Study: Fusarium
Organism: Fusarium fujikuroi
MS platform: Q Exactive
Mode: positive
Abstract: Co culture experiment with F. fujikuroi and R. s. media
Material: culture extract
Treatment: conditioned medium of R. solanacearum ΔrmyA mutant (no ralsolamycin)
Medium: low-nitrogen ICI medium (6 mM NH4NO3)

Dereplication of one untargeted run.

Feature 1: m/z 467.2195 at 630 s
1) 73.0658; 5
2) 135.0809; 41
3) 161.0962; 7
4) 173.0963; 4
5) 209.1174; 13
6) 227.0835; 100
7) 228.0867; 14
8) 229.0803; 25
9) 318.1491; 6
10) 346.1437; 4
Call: C25H36ClO6+; most likely C25H35ClO6 as [M+H]+. No structure assigned.
Assigned peaks: m/z 73.0658 C4H9O+ | m/z 135.0809 C9H11O+ | m/z 161.0962 C11H13O+ | m/z 173.0963 C12H13O+ | m/z 209.1174 C12H17O3+ | m/z 227.0835 C12H16ClO2+
Possible structures for C25H35ClO6 [M+H]+ (probability): CC(C)(c1ccc(OCC(O)CCl)cc1)c1ccc(OCC(O)COCCCCO)cc1: 0.16 | CCOCCOCC(O)COc1ccc(C(C)(C)c2ccc(OCC(O)CCl)cc2)cc1 (in silico): 0.03 | COCC(C)OCC(O)COc1ccc(C(C)(C)c2ccc(OCC(O)CCl)cc2)cc1 (in silico): 0.03 | not listed: 0.78

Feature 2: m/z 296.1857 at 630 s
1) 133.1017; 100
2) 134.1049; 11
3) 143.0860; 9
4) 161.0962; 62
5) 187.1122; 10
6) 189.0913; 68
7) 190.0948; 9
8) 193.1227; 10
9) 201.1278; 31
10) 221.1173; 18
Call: C16H26NO4+; most likely C16H22O4 as [M+NH4]+. No structure assigned.
Assigned peaks: m/z 133.1017 C10H13+ | m/z 143.0860 C11H11+ | m/z 161.0962 C11H13O+ | m/z 187.1122 C13H15O+ | m/z 193.1227 C12H17O2+ | m/z 201.1278 C14H17O+ loss of C2H9NO3 | m/z 221.1173 C13H17O3+ loss of C3H9NO

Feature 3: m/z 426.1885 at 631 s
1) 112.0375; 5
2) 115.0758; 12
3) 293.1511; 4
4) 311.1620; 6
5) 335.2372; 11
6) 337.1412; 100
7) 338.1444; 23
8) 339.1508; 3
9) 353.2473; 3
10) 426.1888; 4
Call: C22H29NNaO6+; most likely C22H29NO6 as [M+Na]+. No structure assigned.
Assigned peaks: m/z 112.0375 C3H7NNaO2+ | m/z 115.0758 C6H11O2+ | m/z 293.1511 C18H22NaO2+ | m/z 311.1620 C18H24NaO3+ | m/z 337.1412 C19H22NaO4+ loss of C3H7NO2 | m/z 426.1888 C22H29NNaO6+ precursor

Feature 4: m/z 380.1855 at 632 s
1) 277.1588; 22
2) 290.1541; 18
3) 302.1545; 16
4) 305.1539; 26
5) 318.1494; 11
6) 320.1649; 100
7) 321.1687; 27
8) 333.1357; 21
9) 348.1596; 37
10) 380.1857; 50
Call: Best ion formula, uncertain: C23H26NO4+.
Assigned peaks: m/z 277.1588 C20H21O+ | m/z 290.1541 C20H20NO+ loss of C3H6O3 | m/z 302.1545 C21H20NO+ loss of C2H6O3 | m/z 305.1539 C21H21O2+ loss of C2H5NO2 | m/z 318.1494 C21H20NO2+ loss of C2H6O2 | m/z 320.1649 C21H22NO2+ loss of C2H4O2 | m/z 333.1357 C21H19NO3+• | m/z 348.1596 C22H22NO3+ loss of CH4O | m/z 380.1857 C23H26NO4+ precursor

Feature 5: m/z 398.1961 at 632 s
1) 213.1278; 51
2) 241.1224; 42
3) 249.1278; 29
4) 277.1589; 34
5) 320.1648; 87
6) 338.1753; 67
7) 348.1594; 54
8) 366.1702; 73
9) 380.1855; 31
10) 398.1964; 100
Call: The ion is C23H28NO5+.
Assigned peaks: m/z 213.1278 C15H17O+ | m/z 241.1224 C16H17O2+ | m/z 249.1278 C18H17O+ | m/z 277.1589 C20H21O+ | m/z 320.1648 C21H22NO2+ loss of C2H6O3 | m/z 338.1753 C21H24NO3+ loss of C2H4O2 | m/z 348.1594 C22H22NO3+ loss of CH6O2 | m/z 366.1702 C22H24NO4+ loss of CH4O | m/z 380.1855 C23H26NO4+ loss of H2O | m/z 398.1964 C23H28NO5+ precursor

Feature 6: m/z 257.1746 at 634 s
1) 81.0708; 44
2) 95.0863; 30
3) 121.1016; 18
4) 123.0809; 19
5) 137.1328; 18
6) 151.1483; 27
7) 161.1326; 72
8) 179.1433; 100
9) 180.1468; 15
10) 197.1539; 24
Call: C14H25O4+; most likely C14H24O4 as [M+H]+. No structure assigned.
Assigned peaks: m/z 81.0708 C6H9+ | m/z 95.0863 C7H11+ | m/z 121.1016 C9H13+ | m/z 123.0809 C8H11O+ | m/z 137.1328 C10H17+ | m/z 151.1483 C11H19+ | m/z 161.1326 C12H17+ loss of C2H8O4 | m/z 179.1433 C12H19O+ loss of C2H6O3 | m/z 197.1539 C12H21O2+ loss of C2H4O2

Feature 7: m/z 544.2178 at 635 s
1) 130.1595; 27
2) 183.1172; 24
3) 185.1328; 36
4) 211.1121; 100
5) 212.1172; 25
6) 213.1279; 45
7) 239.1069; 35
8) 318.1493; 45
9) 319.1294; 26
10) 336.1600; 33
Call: C28H34NO10+; most likely C28H33NO10 as [M+H]+. No structure assigned.
Assigned peaks: m/z 130.1595 C8H20N+ | m/z 183.1172 C14H15+ | m/z 185.1328 C14H17+ | m/z 211.1121 C15H15O+ | m/z 213.1279 C15H17O+ | m/z 239.1069 C16H15O2+ | m/z 318.1493 C21H20NO2+ | m/z 336.1600 C21H22NO3+

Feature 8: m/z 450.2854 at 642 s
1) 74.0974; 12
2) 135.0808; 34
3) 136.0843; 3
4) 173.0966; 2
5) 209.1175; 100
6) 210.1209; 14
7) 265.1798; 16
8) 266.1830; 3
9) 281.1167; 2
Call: C25H40NO6+; most likely C25H36O6 as [M+NH4]+. No structure assigned.
Assigned peaks: m/z 135.0808 C9H11O+ | m/z 209.1175 C12H17O3+ | m/z 265.1798 C16H25O3+
Possible structures for C25H36O6 [M+NH4]+ (probability): CCCCOCC(O)COc1ccc(C(C)(C)c2ccc(OCC(O)CO)cc2)cc1: 0.46 | not listed: 0.54

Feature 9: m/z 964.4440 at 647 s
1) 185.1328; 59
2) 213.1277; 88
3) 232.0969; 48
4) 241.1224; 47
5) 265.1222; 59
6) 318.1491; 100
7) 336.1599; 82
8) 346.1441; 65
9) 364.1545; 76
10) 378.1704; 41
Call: C50H66N3O16+; most likely C25H31NO8 as [2M+NH4]+. No structure assigned. This ion alone may not settle the call.
Assigned peaks: m/z 185.1328 C14H17+ | m/z 213.1277 C15H17O+ | m/z 232.0969 C13H14NO3+ | m/z 241.1224 C16H17O2+ | m/z 318.1491 C21H20NO2+ | m/z 336.1599 C21H22NO3+ | m/z 346.1441 C22H20NO3+ | m/z 364.1545 C22H22NO4+ | m/z 378.1704 C23H24NO4+

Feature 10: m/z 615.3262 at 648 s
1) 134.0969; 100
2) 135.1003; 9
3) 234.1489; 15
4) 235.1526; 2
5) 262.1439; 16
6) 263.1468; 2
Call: The ion is C33H47N2O9+. This ion alone may not settle the call.
Assigned peaks: m/z 134.0969 C9H12N+ | m/z 234.1489 C14H20NO2+ | m/z 262.1439 C15H20NO3+

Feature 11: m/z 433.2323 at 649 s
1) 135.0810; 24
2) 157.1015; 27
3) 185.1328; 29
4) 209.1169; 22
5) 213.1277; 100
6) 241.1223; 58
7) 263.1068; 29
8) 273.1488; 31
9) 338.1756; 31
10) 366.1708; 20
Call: C23H33N2O6+; most likely C23H29NO6 as [M+NH4]+. No structure assigned.
Assigned peaks: m/z 135.0810 C9H11O+ | m/z 157.1015 C12H13+ | m/z 185.1328 C14H17+ | m/z 213.1277 C15H17O+ | m/z 241.1223 C16H17O2+ | m/z 273.1488 C17H21O3+ | m/z 338.1756 C21H24NO3+ loss of C2H9NO3 | m/z 366.1708 C22H24NO4+ loss of CH9NO2

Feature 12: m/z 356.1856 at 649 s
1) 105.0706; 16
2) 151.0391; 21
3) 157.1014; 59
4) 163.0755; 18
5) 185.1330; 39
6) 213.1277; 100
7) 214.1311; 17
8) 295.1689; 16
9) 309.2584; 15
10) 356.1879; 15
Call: The ion is C21H26NO4+.
Assigned peaks: m/z 105.0706 C8H9+ | m/z 151.0391 C8H7O3+ | m/z 157.1014 C12H13+ | m/z 163.0755 C10H11O2+ | m/z 185.1330 C14H17+ | m/z 213.1277 C15H17O+ | m/z 356.1879 C21H26NO4+ precursor

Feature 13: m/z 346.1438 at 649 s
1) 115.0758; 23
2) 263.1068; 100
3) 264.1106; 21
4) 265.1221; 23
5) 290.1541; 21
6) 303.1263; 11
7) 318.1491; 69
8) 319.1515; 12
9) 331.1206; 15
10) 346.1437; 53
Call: The ion is C22H20NO3+. This ion alone may not settle the call.
Assigned peaks: m/z 115.0758 C6H11O2+ | m/z 263.1068 C18H15O2+ loss of C4H5NO | m/z 265.1221 C18H17O2+ loss of C4H3NO | m/z 290.1541 C20H20NO+ loss of C2O2 | m/z 303.1263 C20H17NO2+• | m/z 318.1491 C21H20NO2+ loss of CO | m/z 331.1206 C21H17NO3+• | m/z 346.1437 C22H20NO3+ precursor

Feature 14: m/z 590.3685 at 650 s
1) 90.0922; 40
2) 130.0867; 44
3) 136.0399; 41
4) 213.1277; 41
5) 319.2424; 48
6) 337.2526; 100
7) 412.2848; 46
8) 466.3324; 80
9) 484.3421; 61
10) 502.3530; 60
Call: The ion is C33H52NO8+.
Assigned peaks: m/z 90.0922 C4H12NO+ | m/z 130.0867 C6H12NO2+ | m/z 136.0399 C7H6NO2+ | m/z 213.1277 C15H17O+ | m/z 319.2424 C24H31+ | m/z 337.2526 C24H33O+ | m/z 412.2848 C26H38NO3+ | m/z 466.3324 C30H44NO3+ | m/z 484.3421 C30H46NO4+ | m/z 502.3530 C30H48NO5+ loss of C3H4O3

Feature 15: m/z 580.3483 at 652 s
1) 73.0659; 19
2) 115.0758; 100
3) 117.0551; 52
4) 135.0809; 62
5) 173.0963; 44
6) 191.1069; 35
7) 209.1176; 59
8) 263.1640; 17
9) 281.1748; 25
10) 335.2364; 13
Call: C31H50NO9+; most likely C31H46O9 as [M+NH4]+. No structure assigned. Likely class: Benzene and substituted derivatives.
Assigned peaks: m/z 73.0659 C4H9O+ | m/z 115.0758 C6H11O2+ | m/z 117.0551 C5H9O3+ | m/z 135.0809 C9H11O+ | m/z 173.0963 C12H13O+ | m/z 191.1069 C12H15O2+ | m/z 209.1176 C12H17O3+ | m/z 263.1640 C16H23O3+ | m/z 281.1748 C16H25O4+

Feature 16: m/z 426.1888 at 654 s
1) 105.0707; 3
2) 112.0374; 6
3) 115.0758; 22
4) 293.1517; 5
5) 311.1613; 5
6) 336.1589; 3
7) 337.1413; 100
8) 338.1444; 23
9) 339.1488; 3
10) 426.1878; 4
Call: C22H29NNaO6+; most likely C22H29NO6 as [M+Na]+. No structure assigned.
Assigned peaks: m/z 112.0374 C3H7NNaO2+ | m/z 115.0758 C6H11O2+ | m/z 293.1517 C18H22NaO2+ | m/z 337.1413 C19H22NaO4+ loss of C3H7NO2 | m/z 426.1878 C22H29NNaO6+ precursor

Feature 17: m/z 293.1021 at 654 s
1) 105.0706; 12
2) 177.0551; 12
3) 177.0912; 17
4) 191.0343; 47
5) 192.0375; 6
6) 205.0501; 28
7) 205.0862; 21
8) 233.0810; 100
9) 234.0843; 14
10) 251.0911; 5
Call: C15H17O6+; most likely C15H16O6 as [M+H]+. No structure assigned.
Assigned peaks: m/z 105.0706 C8H9+ | m/z 177.0551 C10H9O3+ | m/z 177.0912 C11H13O2+ | m/z 191.0343 C10H7O4+ | m/z 205.0501 C11H9O4+ loss of C4H8O2 | m/z 205.0862 C12H13O3+ loss of C3H4O3 | m/z 233.0810 C13H13O4+ loss of C2H4O2

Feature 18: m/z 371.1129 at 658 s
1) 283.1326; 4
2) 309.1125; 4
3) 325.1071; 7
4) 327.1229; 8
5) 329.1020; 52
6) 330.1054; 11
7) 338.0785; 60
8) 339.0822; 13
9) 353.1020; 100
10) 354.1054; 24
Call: The ion is C20H19O7+.
Assigned peaks: m/z 309.1125 C19H17O4+ loss of CH2O3 | m/z 325.1071 C19H17O5+ loss of CH2O2 | m/z 327.1229 C19H19O5+ loss of CO2 | m/z 329.1020 C18H17O6+ loss of C2H2O | m/z 338.0785 C19H14O6+• | m/z 353.1020 C20H17O6+ loss of H2O

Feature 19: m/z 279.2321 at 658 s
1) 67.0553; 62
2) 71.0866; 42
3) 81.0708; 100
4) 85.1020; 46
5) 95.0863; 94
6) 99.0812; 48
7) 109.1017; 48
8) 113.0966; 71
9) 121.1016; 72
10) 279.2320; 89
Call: The ion is C18H31O2+.
Assigned peaks: m/z 67.0553 C5H7+ | m/z 71.0866 C5H11+ | m/z 81.0708 C6H9+ | m/z 85.1020 C6H13+ | m/z 95.0863 C7H11+ | m/z 99.0812 C6H11O+ | m/z 109.1017 C8H13+ | m/z 113.0966 C7H13O+ | m/z 121.1016 C9H13+ | m/z 279.2320 C18H31O2+ precursor

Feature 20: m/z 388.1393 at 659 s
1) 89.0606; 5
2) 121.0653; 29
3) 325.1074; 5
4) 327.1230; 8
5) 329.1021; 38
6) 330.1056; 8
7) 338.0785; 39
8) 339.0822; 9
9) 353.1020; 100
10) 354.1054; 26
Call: C20H22NO7+; most likely C20H18O7 as [M+NH4]+. No structure assigned.
Assigned peaks: m/z 89.0606 C4H9O2+ | m/z 121.0653 C8H9O+ | m/z 325.1074 C19H17O5+ loss of CH5NO2 | m/z 327.1230 C19H19O5+ loss of CH3NO2 | m/z 329.1021 C18H17O6+ loss of C2H5NO | m/z 338.0785 C19H14O6+• | m/z 353.1020 C20H17O6+ loss of H2O + NH3

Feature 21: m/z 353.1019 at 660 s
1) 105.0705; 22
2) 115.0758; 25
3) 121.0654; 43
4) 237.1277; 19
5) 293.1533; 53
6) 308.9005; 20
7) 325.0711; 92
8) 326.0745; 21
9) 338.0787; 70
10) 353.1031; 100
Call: The ion is C20H17O6+. This ion alone may not settle the call.
Assigned peaks: m/z 105.0705 C8H9+ | m/z 121.0654 C8H9O+ | m/z 237.1277 C17H17O+ | m/z 325.0711 C18H13O6+ loss of C2H4 | m/z 338.0787 C19H14O6+• | m/z 353.1031 C20H17O6+ precursor

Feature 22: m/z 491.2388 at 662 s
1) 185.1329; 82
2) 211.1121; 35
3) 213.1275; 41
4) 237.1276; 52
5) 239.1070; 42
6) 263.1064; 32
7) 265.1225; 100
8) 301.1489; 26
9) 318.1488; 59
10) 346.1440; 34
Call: C25H35N2O8+; most likely C25H31NO8 as [M+NH4]+. No structure assigned.
Assigned peaks: m/z 185.1329 C14H17+ | m/z 211.1121 C15H15O+ | m/z 213.1275 C15H17O+ | m/z 237.1276 C17H17O+ | m/z 239.1070 C16H15O2+ | m/z 265.1225 C18H17O2+ | m/z 346.1440 C22H20NO3+
Possible structures for C25H31NO8 [M+NH4]+ (probability): CC=C(C=C(C)C=C(C)C=CC=C(C)C(=O)C12OC1C(O)(CCOC(C)=O)NC2=O)C(=O)OC (in silico): 0.12 | not listed: 0.88

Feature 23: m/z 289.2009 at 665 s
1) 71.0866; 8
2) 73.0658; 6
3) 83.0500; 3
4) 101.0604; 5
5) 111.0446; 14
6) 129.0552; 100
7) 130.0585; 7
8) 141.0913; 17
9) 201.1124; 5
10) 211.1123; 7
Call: C15H29O5+; most likely C15H28O5 as [M+H]+. No structure assigned.
Assigned peaks: m/z 71.0866 C5H11+ | m/z 73.0658 C4H9O+ | m/z 101.0604 C5H9O2+ | m/z 111.0446 C6H7O2+ | m/z 129.0552 C6H9O3+ | m/z 141.0913 C8H13O2+ | m/z 201.1124 C10H17O4+ loss of C5H12O

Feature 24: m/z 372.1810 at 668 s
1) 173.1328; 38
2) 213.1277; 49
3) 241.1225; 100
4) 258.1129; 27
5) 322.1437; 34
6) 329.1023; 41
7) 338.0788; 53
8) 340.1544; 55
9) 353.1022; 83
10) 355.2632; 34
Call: The ion is C21H26NO5+.
Assigned peaks: m/z 173.1328 C13H17+ | m/z 213.1277 C15H17O+ | m/z 241.1225 C16H17O2+ | m/z 258.1129 C15H16NO3+ | m/z 322.1437 C20H20NO3+ loss of CH6O2 | m/z 340.1544 C20H22NO4+ loss of CH4O

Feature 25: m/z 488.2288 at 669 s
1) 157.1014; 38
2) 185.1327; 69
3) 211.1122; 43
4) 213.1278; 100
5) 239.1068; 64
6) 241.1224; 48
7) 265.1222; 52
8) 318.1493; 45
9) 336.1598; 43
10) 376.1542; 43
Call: C26H34NO8+; most likely C26H33NO8 as [M+H]+. No structure assigned.
Assigned peaks: m/z 157.1014 C12H13+ | m/z 185.1327 C14H17+ | m/z 211.1122 C15H15O+ | m/z 213.1278 C15H17O+ | m/z 239.1068 C16H15O2+ | m/z 241.1224 C16H17O2+ | m/z 265.1222 C18H17O2+ | m/z 336.1598 C21H22NO3+ | m/z 376.1542 C23H22NO4+

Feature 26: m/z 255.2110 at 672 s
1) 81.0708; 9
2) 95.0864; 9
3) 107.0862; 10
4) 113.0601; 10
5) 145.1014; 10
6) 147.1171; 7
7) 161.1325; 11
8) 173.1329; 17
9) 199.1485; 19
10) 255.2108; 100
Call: The ion is C19H27+.
Assigned peaks: m/z 81.0708 C6H9+ | m/z 95.0864 C7H11+ | m/z 107.0862 C8H11+ | m/z 145.1014 C11H13+ | m/z 147.1171 C11H15+ | m/z 161.1325 C12H17+ loss of C7H10 | m/z 173.1329 C13H17+ loss of C6H10 | m/z 199.1485 C15H19+ loss of C4H8 | m/z 255.2108 C19H27+ precursor

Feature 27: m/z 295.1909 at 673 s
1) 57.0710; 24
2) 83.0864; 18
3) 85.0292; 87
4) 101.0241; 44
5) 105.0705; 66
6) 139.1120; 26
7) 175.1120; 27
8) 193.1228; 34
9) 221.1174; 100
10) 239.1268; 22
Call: C17H27O4+; most likely C17H26O4 as [M+H]+. No structure assigned.
Assigned peaks: m/z 57.0710 C4H9+ | m/z 83.0864 C6H11+ | m/z 85.0292 C4H5O2+ | m/z 101.0241 C4H5O3+ | m/z 105.0705 C8H9+ | m/z 139.1120 C9H15O+ | m/z 175.1120 C12H15O+ | m/z 193.1228 C12H17O2+ | m/z 221.1174 C13H17O3+ loss of C4H10O

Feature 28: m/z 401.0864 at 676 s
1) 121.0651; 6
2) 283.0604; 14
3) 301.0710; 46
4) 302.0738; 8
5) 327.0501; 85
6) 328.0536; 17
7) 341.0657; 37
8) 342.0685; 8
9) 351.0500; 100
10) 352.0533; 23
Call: C20H17O9+; most likely C20H16O9 as [M+H]+. No structure assigned.
Assigned peaks: m/z 121.0651 C8H9O+ | m/z 283.0604 C16H11O5+ | m/z 301.0710 C16H13O6+ | m/z 327.0501 C17H11O7+ loss of C3H6O2 | m/z 341.0657 C18H13O7+ loss of C2H4O2 | m/z 351.0500 C19H11O7+ loss of CH6O2

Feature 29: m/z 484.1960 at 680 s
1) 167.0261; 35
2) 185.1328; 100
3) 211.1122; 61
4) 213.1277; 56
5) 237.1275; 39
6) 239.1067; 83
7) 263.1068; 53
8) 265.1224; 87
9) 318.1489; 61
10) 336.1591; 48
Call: The ion is C26H30NO8+.
Assigned peaks: m/z 185.1328 C14H17+ | m/z 211.1122 C15H15O+ | m/z 213.1277 C15H17O+ | m/z 237.1275 C17H17O+ | m/z 239.1067 C16H15O2+ | m/z 263.1068 C18H15O2+ | m/z 265.1224 C18H17O2+ | m/z 318.1489 C21H20NO2+ | m/z 336.1591 C18H24O6+•

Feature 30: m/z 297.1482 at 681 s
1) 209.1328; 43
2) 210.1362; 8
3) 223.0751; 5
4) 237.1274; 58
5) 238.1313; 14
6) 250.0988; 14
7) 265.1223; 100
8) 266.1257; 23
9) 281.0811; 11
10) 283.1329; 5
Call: The ion is C19H21O3+.
Assigned peaks: m/z 209.1328 C16H17+ loss of C3H4O3 | m/z 237.1274 C17H17O+ loss of C2H4O2 | m/z 250.0988 C17H14O2+• | m/z 265.1223 C18H17O2+ loss of CH4O | m/z 283.1329 C18H19O3+ loss of CH2

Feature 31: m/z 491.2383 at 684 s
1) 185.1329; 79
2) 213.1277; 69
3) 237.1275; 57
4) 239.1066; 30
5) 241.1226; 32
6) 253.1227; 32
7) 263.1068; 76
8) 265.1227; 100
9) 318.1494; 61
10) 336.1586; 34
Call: C25H35N2O8+; most likely C25H31NO8 as [M+NH4]+. No structure assigned.
Assigned peaks: m/z 185.1329 C14H17+ | m/z 213.1277 C15H17O+ | m/z 237.1275 C17H17O+ | m/z 239.1066 C16H15O2+ | m/z 241.1226 C16H17O2+ | m/z 253.1227 C17H17O2+ | m/z 263.1068 C18H15O2+ | m/z 265.1227 C18H17O2+ | m/z 336.1586 C18H24O6+•
Possible structures for C25H31NO8 [M+NH4]+ (probability): CC=C(C=C(C)C=C(C)C=CC=C(C)C(=O)C12OC1C(O)(CCOC(C)=O)NC2=O)C(=O)OC (in silico): 0.12 | not listed: 0.88

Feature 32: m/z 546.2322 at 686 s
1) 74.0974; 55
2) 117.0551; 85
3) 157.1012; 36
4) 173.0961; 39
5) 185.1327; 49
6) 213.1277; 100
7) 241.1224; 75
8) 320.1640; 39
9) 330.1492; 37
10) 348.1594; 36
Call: C28H36NO10+; most likely C28H35NO10 as [M+H]+. No structure assigned.
Assigned peaks: m/z 74.0974 C4H12N+ | m/z 117.0551 C5H9O3+ | m/z 157.1012 C12H13+ | m/z 173.0961 C12H13O+ | m/z 185.1327 C14H17+ | m/z 213.1277 C15H17O+ | m/z 241.1224 C16H17O2+ | m/z 320.1640 C18H24O5+• | m/z 348.1594 C22H22NO3+

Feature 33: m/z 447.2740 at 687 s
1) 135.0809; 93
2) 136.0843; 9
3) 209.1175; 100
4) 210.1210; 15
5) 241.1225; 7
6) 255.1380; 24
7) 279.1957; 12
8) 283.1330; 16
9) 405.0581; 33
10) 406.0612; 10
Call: C26H39O6+; most likely C26H38O6 as [M+H]+. No structure assigned.
Assigned peaks: m/z 135.0809 C9H11O+ | m/z 209.1175 C12H17O3+ | m/z 241.1225 C16H17O2+ | m/z 255.1380 C17H19O2+ | m/z 279.1957 C17H27O3+

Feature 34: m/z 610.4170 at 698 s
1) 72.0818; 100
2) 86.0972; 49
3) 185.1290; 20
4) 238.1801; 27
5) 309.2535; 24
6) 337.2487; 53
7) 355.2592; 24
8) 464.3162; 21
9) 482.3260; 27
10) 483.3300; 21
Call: C31H56N5O7+; most likely C31H55N5O7 as [M+H]+. No structure assigned.
Assigned peaks: m/z 72.0818 C4H10N+ | m/z 86.0972 C5H12N+ | m/z 185.1290 C9H17N2O2+ | m/z 238.1801 C14H24NO2+ | m/z 483.3300 C25H45N3O6+•

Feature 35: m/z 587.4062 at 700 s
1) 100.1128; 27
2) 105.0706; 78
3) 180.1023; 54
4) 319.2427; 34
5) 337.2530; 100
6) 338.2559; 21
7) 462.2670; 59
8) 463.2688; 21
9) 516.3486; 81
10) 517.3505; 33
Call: C34H55N2O6+; most likely C34H51NO6 as [M+NH4]+. No structure assigned.
Assigned peaks: m/z 100.1128 C6H14N+ | m/z 105.0706 C8H9+ | m/z 180.1023 C10H14NO2+ | m/z 319.2427 C24H31+ | m/z 337.2530 C24H33O+ | m/z 516.3486 C34H46NO3+ loss of H9NO3
Possible structures for C34H51NO6 [M+NH4]+ (probability): COC(=O)C(Cc1ccccc1)NC(=O)CCC(C)C1CCC2C3C(O)CC4CC(O)CCC4(C)C3CC(O)C12C: 0.06 | CC(CCC(=O)NCC(=O)OCCc1ccccc1)C1CCC2C3C(O)CC4CC(O)CCC4(C)C3CC(O)C12C (in silico): 0.05 | not listed: 0.89

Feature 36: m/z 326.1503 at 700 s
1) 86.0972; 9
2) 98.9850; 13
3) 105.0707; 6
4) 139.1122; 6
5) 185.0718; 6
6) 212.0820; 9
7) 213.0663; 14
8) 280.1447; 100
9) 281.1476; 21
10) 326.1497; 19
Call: C18H20N3O3+; most likely C18H19N3O3 as [M+H]+. No structure assigned.
Assigned peaks: m/z 86.0972 C5H12N+ | m/z 105.0707 C8H9+ | m/z 139.1122 C9H15O+ | m/z 185.0718 C11H9N2O+ | m/z 212.0820 C12H10N3O+ | m/z 213.0663 C12H9N2O2+ | m/z 280.1447 C17H18N3O+ loss of CH2O2 | m/z 326.1497 C18H20N3O3+ precursor
Possible structures for C18H19N3O3 [M+H]+ (probability): CCC(C)C(NC(=O)c1cc2c(cn1)[nH]c1ccccc12)C(=O)O: 0.14 | not listed: 0.86

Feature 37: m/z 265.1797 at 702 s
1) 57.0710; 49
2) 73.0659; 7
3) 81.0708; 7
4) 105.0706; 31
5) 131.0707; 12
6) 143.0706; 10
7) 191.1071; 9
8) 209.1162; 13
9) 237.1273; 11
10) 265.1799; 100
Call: C16H25O3+; most likely C16H24O3 as [M+H]+. No structure assigned.
Assigned peaks: m/z 57.0710 C4H9+ | m/z 73.0659 C4H9O+ | m/z 81.0708 C6H9+ | m/z 105.0706 C8H9+ | m/z 131.0707 C6H11O3+ | m/z 143.0706 C7H11O3+ | m/z 191.1071 C12H15O2+ loss of C4H10O | m/z 265.1799 C16H25O3+ precursor

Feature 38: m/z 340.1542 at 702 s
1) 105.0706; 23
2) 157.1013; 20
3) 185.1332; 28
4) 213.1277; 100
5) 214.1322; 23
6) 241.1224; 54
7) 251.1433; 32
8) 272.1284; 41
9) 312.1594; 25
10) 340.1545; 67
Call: The ion is C20H22NO4+.
Assigned peaks: m/z 105.0706 C8H9+ | m/z 157.1013 C12H13+ | m/z 185.1332 C14H17+ | m/z 213.1277 C15H17O+ | m/z 241.1224 C16H17O2+ loss of C4H5NO2 | m/z 251.1433 C18H19O+ loss of C2H3NO3 | m/z 272.1284 C16H18NO3+ loss of C4H4O | m/z 312.1594 C19H22NO3+ loss of CO | m/z 340.1545 C20H22NO4+ precursor
